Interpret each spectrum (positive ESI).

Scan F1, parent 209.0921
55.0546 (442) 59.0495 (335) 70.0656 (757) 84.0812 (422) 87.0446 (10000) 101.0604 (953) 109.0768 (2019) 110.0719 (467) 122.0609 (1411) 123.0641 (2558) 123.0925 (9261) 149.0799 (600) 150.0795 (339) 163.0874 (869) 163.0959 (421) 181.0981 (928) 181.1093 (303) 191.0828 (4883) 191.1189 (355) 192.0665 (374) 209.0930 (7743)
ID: Ion C10H13N2O3+, likely [M+H]+ of C10H12N2O3; structure open. Collision energy 30.
Annotated peaks: 55.0546 C4H7+; 70.0656 C4H8N+; 84.0812 C5H10N+; 87.0446 C4H7O2+; 101.0604 C5H9O2+; 109.0768 C6H9N2+; 122.0609 C7H8NO+ (loss of C3H5NO2); 123.0925 C7H11N2+ (loss of C3H2O3); 163.0874 C9H11N2O+ (loss of CH2O2); 181.0981 C9H13N2O2+ (loss of CO); 191.0828 C10H11N2O2+ (loss of H2O); 209.0930 C10H13N2O3+ (precursor)

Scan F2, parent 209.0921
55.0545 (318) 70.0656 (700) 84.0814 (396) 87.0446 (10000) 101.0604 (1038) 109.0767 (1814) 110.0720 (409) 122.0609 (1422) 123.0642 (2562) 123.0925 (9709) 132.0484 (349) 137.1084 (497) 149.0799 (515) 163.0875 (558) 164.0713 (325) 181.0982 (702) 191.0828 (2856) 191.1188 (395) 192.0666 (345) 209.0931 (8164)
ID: Composition C10H13N2O3+; not identified further. Collision energy 30.
Annotated peaks: 70.0656 C4H8N+; 87.0446 C4H7O2+; 101.0604 C5H9O2+; 109.0767 C6H9N2+; 122.0609 C7H8NO+ (loss of C3H5NO2); 123.0925 C7H11N2+ (loss of C3H2O3); 137.1084 C8H13N2+ (loss of C2O3); 163.0875 C9H11N2O+ (loss of CH2O2); 181.0982 C9H13N2O2+ (loss of CO); 191.0828 C10H11N2O2+ (loss of H2O); 209.0931 C10H13N2O3+ (precursor)

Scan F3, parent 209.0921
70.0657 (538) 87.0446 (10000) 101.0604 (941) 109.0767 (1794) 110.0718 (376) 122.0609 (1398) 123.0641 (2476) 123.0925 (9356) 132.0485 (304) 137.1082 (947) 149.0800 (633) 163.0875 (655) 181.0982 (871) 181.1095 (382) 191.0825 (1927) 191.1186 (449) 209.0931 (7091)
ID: Composition C10H13N2O3+; not identified further. Collision energy 30.
Annotated peaks: 70.0657 C4H8N+; 87.0446 C4H7O2+; 101.0604 C5H9O2+; 109.0767 C6H9N2+; 122.0609 C7H8NO+ (loss of C3H5NO2); 123.0925 C7H11N2+ (loss of C3H2O3); 137.1082 C8H13N2+ (loss of C2O3); 163.0875 C9H11N2O+ (loss of CH2O2); 181.0982 C9H13N2O2+ (loss of CO); 191.0825 C10H11N2O2+ (loss of H2O); 209.0931 C10H13N2O3+ (precursor)

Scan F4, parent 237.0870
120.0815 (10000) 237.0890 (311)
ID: Unknown. Collision energy 30.

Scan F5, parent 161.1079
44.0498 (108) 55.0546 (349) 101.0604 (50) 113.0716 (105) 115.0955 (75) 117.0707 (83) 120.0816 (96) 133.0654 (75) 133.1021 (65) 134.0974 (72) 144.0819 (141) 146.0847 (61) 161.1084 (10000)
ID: Ion C10H13N2+, likely [M+H]+ of C10H12N2; structure open. Collision energy 20.
Annotated peaks: 44.0498 C2H6N+; 55.0546 C4H7+; 117.0707 C9H9+ (loss of CH4N2); 120.0816 C8H10N+ (loss of C2H3N); 134.0974 C9H12N+ (loss of HCN); 144.0819 C10H10N+ (loss of NH3); 146.0847 C9H10N2+•; 161.1084 C10H13N2+ (precursor)

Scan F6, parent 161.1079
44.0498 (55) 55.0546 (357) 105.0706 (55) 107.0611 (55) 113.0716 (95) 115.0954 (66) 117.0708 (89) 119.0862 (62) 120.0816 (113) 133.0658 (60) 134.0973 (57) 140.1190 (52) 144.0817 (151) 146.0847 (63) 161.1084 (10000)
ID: Composition C10H13N2+; not identified further. Collision energy 20.
Annotated peaks: 44.0498 C2H6N+; 55.0546 C4H7+; 105.0706 C8H9+ (loss of C2H4N2); 107.0611 C6H7N2+ (loss of C4H6); 117.0708 C9H9+ (loss of CH4N2); 119.0862 C9H11+ (loss of CH2N2); 120.0816 C8H10N+ (loss of C2H3N); 134.0973 C9H12N+ (loss of HCN); 144.0817 C10H10N+ (loss of NH3); 146.0847 C9H10N2+•; 161.1084 C10H13N2+ (precursor)

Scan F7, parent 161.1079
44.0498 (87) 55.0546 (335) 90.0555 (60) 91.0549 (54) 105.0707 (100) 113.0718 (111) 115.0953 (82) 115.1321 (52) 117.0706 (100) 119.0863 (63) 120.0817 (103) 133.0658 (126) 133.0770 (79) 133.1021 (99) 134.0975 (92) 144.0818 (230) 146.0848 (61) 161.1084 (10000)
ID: Composition C10H13N2+; not identified further. Collision energy 20.
Annotated peaks: 44.0498 C2H6N+; 55.0546 C4H7+; 91.0549 C7H7+ (loss of C3H6N2); 105.0707 C8H9+ (loss of C2H4N2); 117.0706 C9H9+ (loss of CH4N2); 119.0863 C9H11+ (loss of CH2N2); 120.0817 C8H10N+ (loss of C2H3N); 133.0770 C8H9N2+ (loss of C2H4); 134.0975 C9H12N+ (loss of HCN); 144.0818 C10H10N+ (loss of NH3); 161.1084 C10H13N2+ (precursor)

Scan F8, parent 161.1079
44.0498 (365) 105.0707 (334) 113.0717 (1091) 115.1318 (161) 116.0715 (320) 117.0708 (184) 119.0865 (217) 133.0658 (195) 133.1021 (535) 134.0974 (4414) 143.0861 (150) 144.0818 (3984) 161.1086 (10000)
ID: Ion C10H13N2+, likely [M+H]+ of C10H12N2; structure open. Collision energy 20.
Annotated peaks: 44.0498 C2H6N+; 105.0707 C8H9+ (loss of C2H4N2); 117.0708 C9H9+ (loss of CH4N2); 119.0865 C9H11+ (loss of CH2N2); 134.0974 C9H12N+ (loss of HCN); 144.0818 C10H10N+ (loss of NH3); 161.1086 C10H13N2+ (precursor)

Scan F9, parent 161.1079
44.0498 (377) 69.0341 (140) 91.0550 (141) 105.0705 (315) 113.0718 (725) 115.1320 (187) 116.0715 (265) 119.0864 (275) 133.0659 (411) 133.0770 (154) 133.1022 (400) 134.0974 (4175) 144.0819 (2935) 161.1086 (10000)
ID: Ion C10H13N2+, likely [M+H]+ of C10H12N2; structure open. Collision energy 20.
Annotated peaks: 44.0498 C2H6N+; 105.0705 C8H9+ (loss of C2H4N2); 119.0864 C9H11+ (loss of CH2N2); 134.0974 C9H12N+ (loss of HCN); 144.0819 C10H10N+ (loss of NH3); 161.1086 C10H13N2+ (precursor)

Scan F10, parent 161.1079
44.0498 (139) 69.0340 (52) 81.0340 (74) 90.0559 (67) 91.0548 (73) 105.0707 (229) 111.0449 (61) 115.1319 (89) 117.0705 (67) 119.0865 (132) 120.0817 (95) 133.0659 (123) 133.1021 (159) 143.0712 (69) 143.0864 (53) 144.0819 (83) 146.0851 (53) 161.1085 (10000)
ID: Composition C10H13N2+; not identified further. Collision energy 20.
Annotated peaks: 44.0498 C2H6N+; 91.0548 C7H7+ (loss of C3H6N2); 105.0707 C8H9+ (loss of C2H4N2); 117.0705 C9H9+ (loss of CH4N2); 119.0865 C9H11+ (loss of CH2N2); 120.0817 C8H10N+ (loss of C2H3N); 144.0819 C10H10N+ (loss of NH3); 146.0851 C9H10N2+•; 161.1085 C10H13N2+ (precursor)

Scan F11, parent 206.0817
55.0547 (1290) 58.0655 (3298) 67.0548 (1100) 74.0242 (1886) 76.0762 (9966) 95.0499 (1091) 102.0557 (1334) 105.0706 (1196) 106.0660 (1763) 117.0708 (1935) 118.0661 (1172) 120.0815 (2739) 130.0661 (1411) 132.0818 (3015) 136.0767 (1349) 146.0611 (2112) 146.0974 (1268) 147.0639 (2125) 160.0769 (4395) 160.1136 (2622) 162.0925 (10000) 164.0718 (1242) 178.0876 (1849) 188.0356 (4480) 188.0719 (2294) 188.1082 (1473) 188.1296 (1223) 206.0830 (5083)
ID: Composition C11H12NO3+; not identified further. Collision energy 50.
Annotated peaks: 55.0547 C4H7+; 58.0655 C3H8N+; 67.0548 C5H7+; 74.0242 C2H4NO2+; 95.0499 C6H7O+; 102.0557 C4H8NO2+; 105.0706 C8H9+; 106.0660 C7H8N+; 117.0708 C9H9+ (loss of C2H3NO3); 118.0661 C8H8N+ (loss of C3H4O3); 120.0815 C8H10N+ (loss of C3H2O3); 130.0661 C9H8N+ (loss of C2H4O3); 132.0818 C9H10N+ (loss of C2H2O3); 136.0767 C8H10NO+ (loss of C3H2O2); 146.0611 C9H8NO+ (loss of C2H4O2); 160.0769 C10H10NO+ (loss of CH2O2); 162.0925 C10H12NO+ (loss of CO2); 164.0718 C9H10NO2+ (loss of C2H2O); 178.0876 C10H12NO2+ (loss of CO); 188.0719 C11H10NO2+ (loss of H2O); 206.0830 C11H12NO3+ (precursor)

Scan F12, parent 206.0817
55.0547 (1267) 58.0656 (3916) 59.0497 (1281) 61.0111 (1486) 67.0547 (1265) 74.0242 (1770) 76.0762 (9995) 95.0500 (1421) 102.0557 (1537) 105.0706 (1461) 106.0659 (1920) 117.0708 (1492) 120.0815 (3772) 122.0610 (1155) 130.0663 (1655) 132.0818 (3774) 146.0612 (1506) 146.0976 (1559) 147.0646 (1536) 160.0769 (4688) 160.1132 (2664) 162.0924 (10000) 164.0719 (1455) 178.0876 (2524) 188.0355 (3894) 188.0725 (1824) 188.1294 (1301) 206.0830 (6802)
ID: Composition C11H12NO3+; not identified further. Collision energy 50.
Annotated peaks: 55.0547 C4H7+; 58.0656 C3H8N+; 59.0497 C3H7O+; 67.0547 C5H7+; 74.0242 C2H4NO2+; 95.0500 C6H7O+; 102.0557 C4H8NO2+; 105.0706 C8H9+; 106.0659 C7H8N+; 117.0708 C9H9+ (loss of C2H3NO3); 120.0815 C8H10N+ (loss of C3H2O3); 122.0610 C7H8NO+ (loss of C4H4O2); 130.0663 C9H8N+ (loss of C2H4O3); 132.0818 C9H10N+ (loss of C2H2O3); 146.0612 C9H8NO+ (loss of C2H4O2); 160.0769 C10H10NO+ (loss of CH2O2); 162.0924 C10H12NO+ (loss of CO2); 164.0719 C9H10NO2+ (loss of C2H2O); 178.0876 C10H12NO2+ (loss of CO); 188.0725 C11H10NO2+ (loss of H2O); 206.0830 C11H12NO3+ (precursor)

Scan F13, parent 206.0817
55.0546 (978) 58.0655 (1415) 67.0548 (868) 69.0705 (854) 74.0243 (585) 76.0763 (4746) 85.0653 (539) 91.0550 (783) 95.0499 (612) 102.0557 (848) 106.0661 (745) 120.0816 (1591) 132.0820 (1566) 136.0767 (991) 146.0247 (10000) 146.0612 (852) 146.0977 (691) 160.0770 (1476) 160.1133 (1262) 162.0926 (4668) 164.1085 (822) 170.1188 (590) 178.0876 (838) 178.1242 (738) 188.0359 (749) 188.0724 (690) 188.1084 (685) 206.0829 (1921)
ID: Composition C11H12NO3+; not identified further. Collision energy 50.
Annotated peaks: 55.0546 C4H7+; 58.0655 C3H8N+; 67.0548 C5H7+; 69.0705 C5H9+; 74.0243 C2H4NO2+; 85.0653 C5H9O+; 91.0550 C7H7+; 95.0499 C6H7O+; 102.0557 C4H8NO2+; 106.0661 C7H8N+; 120.0816 C8H10N+ (loss of C3H2O3); 132.0820 C9H10N+ (loss of C2H2O3); 136.0767 C8H10NO+ (loss of C3H2O2); 146.0612 C9H8NO+ (loss of C2H4O2); 160.0770 C10H10NO+ (loss of CH2O2); 162.0926 C10H12NO+ (loss of CO2); 178.0876 C10H12NO2+ (loss of CO); 188.0724 C11H10NO2+ (loss of H2O); 206.0829 C11H12NO3+ (precursor)

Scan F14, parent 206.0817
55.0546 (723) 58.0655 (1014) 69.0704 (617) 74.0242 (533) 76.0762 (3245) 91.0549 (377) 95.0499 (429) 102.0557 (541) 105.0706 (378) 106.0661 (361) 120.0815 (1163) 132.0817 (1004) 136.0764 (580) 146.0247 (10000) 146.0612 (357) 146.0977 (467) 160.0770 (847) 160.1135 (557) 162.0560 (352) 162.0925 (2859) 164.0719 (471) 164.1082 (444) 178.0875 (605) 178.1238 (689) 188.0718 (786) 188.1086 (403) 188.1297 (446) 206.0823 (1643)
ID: Composition C11H12NO3+; not identified further. Collision energy 50.
Annotated peaks: 55.0546 C4H7+; 58.0655 C3H8N+; 69.0704 C5H9+; 74.0242 C2H4NO2+; 95.0499 C6H7O+; 102.0557 C4H8NO2+; 120.0815 C8H10N+ (loss of C3H2O3); 132.0817 C9H10N+ (loss of C2H2O3); 136.0764 C8H10NO+ (loss of C3H2O2); 160.0770 C10H10NO+ (loss of CH2O2); 162.0925 C10H12NO+ (loss of CO2); 164.0719 C9H10NO2+ (loss of C2H2O); 178.0875 C10H12NO2+ (loss of CO); 188.0718 C11H10NO2+ (loss of H2O); 206.0823 C11H12NO3+ (precursor)

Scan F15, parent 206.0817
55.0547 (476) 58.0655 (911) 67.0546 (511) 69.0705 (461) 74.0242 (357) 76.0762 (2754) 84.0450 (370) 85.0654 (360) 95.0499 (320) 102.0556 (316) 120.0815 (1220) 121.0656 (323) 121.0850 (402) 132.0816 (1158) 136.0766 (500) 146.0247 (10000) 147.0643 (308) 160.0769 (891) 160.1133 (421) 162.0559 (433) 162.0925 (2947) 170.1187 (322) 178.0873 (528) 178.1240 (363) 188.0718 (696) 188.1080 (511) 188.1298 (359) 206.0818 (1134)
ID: Composition C11H12NO3+; not identified further. Collision energy 50.
Annotated peaks: 55.0547 C4H7+; 58.0655 C3H8N+; 67.0546 C5H7+; 69.0705 C5H9+; 120.0815 C8H10N+ (loss of C3H2O3); 132.0816 C9H10N+ (loss of C2H2O3); 136.0766 C8H10NO+ (loss of C3H2O2); 160.0769 C10H10NO+ (loss of CH2O2); 162.0559 C9H8NO2+ (loss of C2H4O); 162.0925 C10H12NO+ (loss of CO2); 178.0873 C10H12NO2+ (loss of CO); 188.0718 C11H10NO2+ (loss of H2O); 206.0818 C11H12NO3+ (precursor)

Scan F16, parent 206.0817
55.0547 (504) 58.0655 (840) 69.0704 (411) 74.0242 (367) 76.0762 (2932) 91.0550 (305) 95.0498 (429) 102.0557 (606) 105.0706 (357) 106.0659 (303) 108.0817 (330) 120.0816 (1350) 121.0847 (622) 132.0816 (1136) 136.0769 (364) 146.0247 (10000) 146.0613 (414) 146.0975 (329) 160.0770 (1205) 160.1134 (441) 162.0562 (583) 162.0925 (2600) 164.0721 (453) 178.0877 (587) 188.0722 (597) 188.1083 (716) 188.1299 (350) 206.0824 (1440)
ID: Composition C11H12NO3+; not identified further. Collision energy 50.
Annotated peaks: 55.0547 C4H7+; 58.0655 C3H8N+; 69.0704 C5H9+; 95.0498 C6H7O+; 102.0557 C4H8NO2+; 120.0816 C8H10N+ (loss of C3H2O3); 132.0816 C9H10N+ (loss of C2H2O3); 146.0613 C9H8NO+ (loss of C2H4O2); 160.0770 C10H10NO+ (loss of CH2O2); 162.0562 C9H8NO2+ (loss of C2H4O); 162.0925 C10H12NO+ (loss of CO2); 164.0721 C9H10NO2+ (loss of C2H2O); 178.0877 C10H12NO2+ (loss of CO); 188.0722 C11H10NO2+ (loss of H2O); 206.0824 C11H12NO3+ (precursor)

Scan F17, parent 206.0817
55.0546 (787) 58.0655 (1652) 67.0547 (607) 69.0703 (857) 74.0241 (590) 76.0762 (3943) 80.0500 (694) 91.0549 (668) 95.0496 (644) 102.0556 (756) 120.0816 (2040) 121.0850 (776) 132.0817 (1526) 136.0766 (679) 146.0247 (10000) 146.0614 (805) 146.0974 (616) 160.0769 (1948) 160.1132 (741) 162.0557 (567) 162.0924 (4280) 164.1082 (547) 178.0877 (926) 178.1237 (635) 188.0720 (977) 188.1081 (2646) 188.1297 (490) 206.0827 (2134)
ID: Composition C11H12NO3+; not identified further. Collision energy 50.
Annotated peaks: 55.0546 C4H7+; 58.0655 C3H8N+; 67.0547 C5H7+; 69.0703 C5H9+; 74.0241 C2H4NO2+; 80.0500 C5H6N+; 91.0549 C7H7+; 95.0496 C6H7O+; 102.0556 C4H8NO2+; 120.0816 C8H10N+ (loss of C3H2O3); 132.0817 C9H10N+ (loss of C2H2O3); 136.0766 C8H10NO+ (loss of C3H2O2); 146.0614 C9H8NO+ (loss of C2H4O2); 160.0769 C10H10NO+ (loss of CH2O2); 162.0557 C9H8NO2+ (loss of C2H4O); 162.0924 C10H12NO+ (loss of CO2); 178.0877 C10H12NO2+ (loss of CO); 188.0720 C11H10NO2+ (loss of H2O); 206.0827 C11H12NO3+ (precursor)

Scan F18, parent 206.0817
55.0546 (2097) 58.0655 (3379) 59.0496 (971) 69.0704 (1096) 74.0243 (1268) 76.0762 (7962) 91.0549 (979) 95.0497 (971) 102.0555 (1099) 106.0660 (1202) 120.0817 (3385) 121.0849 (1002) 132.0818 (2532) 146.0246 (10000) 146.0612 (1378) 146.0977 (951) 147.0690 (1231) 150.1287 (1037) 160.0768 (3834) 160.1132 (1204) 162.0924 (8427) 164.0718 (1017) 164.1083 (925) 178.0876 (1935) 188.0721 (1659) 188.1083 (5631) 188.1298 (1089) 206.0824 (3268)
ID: Composition C11H12NO3+; not identified further. Collision energy 50.
Annotated peaks: 55.0546 C4H7+; 58.0655 C3H8N+; 59.0496 C3H7O+; 69.0704 C5H9+; 74.0243 C2H4NO2+; 91.0549 C7H7+; 95.0497 C6H7O+; 102.0555 C4H8NO2+; 106.0660 C7H8N+; 120.0817 C8H10N+ (loss of C3H2O3); 132.0818 C9H10N+ (loss of C2H2O3); 146.0612 C9H8NO+ (loss of C2H4O2); 147.0690 C9H9NO+•; 160.0768 C10H10NO+ (loss of CH2O2); 162.0924 C10H12NO+ (loss of CO2); 164.0718 C9H10NO2+ (loss of C2H2O); 178.0876 C10H12NO2+ (loss of CO); 188.0721 C11H10NO2+ (loss of H2O); 206.0824 C11H12NO3+ (precursor)

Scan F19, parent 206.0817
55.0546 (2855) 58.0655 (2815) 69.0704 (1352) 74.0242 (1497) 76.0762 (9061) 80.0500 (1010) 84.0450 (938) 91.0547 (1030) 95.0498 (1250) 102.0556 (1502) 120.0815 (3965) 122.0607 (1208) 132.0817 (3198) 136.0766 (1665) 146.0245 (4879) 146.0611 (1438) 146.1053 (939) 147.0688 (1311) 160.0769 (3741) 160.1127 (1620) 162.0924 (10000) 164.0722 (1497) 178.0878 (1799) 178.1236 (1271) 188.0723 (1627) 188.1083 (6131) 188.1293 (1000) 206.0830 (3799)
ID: Composition C11H12NO3+; not identified further. Collision energy 50.
Annotated peaks: 55.0546 C4H7+; 58.0655 C3H8N+; 69.0704 C5H9+; 74.0242 C2H4NO2+; 80.0500 C5H6N+; 84.0450 C4H6NO+; 91.0547 C7H7+; 95.0498 C6H7O+; 102.0556 C4H8NO2+; 120.0815 C8H10N+ (loss of C3H2O3); 122.0607 C7H8NO+ (loss of C4H4O2); 132.0817 C9H10N+ (loss of C2H2O3); 136.0766 C8H10NO+ (loss of C3H2O2); 146.0611 C9H8NO+ (loss of C2H4O2); 147.0688 C9H9NO+•; 160.0769 C10H10NO+ (loss of CH2O2); 162.0924 C10H12NO+ (loss of CO2); 164.0722 C9H10NO2+ (loss of C2H2O); 178.0878 C10H12NO2+ (loss of CO); 188.0723 C11H10NO2+ (loss of H2O); 206.0830 C11H12NO3+ (precursor)

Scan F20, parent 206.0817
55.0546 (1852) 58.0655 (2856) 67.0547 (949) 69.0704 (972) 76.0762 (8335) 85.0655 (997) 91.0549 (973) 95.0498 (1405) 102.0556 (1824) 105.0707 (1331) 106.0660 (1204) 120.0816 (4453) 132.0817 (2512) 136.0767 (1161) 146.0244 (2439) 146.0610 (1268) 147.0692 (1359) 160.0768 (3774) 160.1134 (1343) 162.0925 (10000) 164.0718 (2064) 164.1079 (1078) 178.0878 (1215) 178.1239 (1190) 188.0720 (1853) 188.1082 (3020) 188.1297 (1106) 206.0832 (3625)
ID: Composition C11H12NO3+; not identified further. Collision energy 50.
Annotated peaks: 55.0546 C4H7+; 58.0655 C3H8N+; 67.0547 C5H7+; 69.0704 C5H9+; 85.0655 C5H9O+; 91.0549 C7H7+; 95.0498 C6H7O+; 102.0556 C4H8NO2+; 105.0707 C8H9+; 106.0660 C7H8N+; 120.0816 C8H10N+ (loss of C3H2O3); 132.0817 C9H10N+ (loss of C2H2O3); 136.0767 C8H10NO+ (loss of C3H2O2); 146.0610 C9H8NO+ (loss of C2H4O2); 147.0692 C9H9NO+•; 160.0768 C10H10NO+ (loss of CH2O2); 162.0925 C10H12NO+ (loss of CO2); 164.0718 C9H10NO2+ (loss of C2H2O); 178.0878 C10H12NO2+ (loss of CO); 188.0720 C11H10NO2+ (loss of H2O); 206.0832 C11H12NO3+ (precursor)

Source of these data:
Mass spectrometer: Thermo Orbitrap Exploris 480
Study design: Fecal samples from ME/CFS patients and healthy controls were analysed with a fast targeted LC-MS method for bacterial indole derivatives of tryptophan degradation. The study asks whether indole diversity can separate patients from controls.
Material: feces
Extract: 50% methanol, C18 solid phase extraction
Clinical group: healthy control
Sample: condition: Control; sample source: Fecal sample
Study: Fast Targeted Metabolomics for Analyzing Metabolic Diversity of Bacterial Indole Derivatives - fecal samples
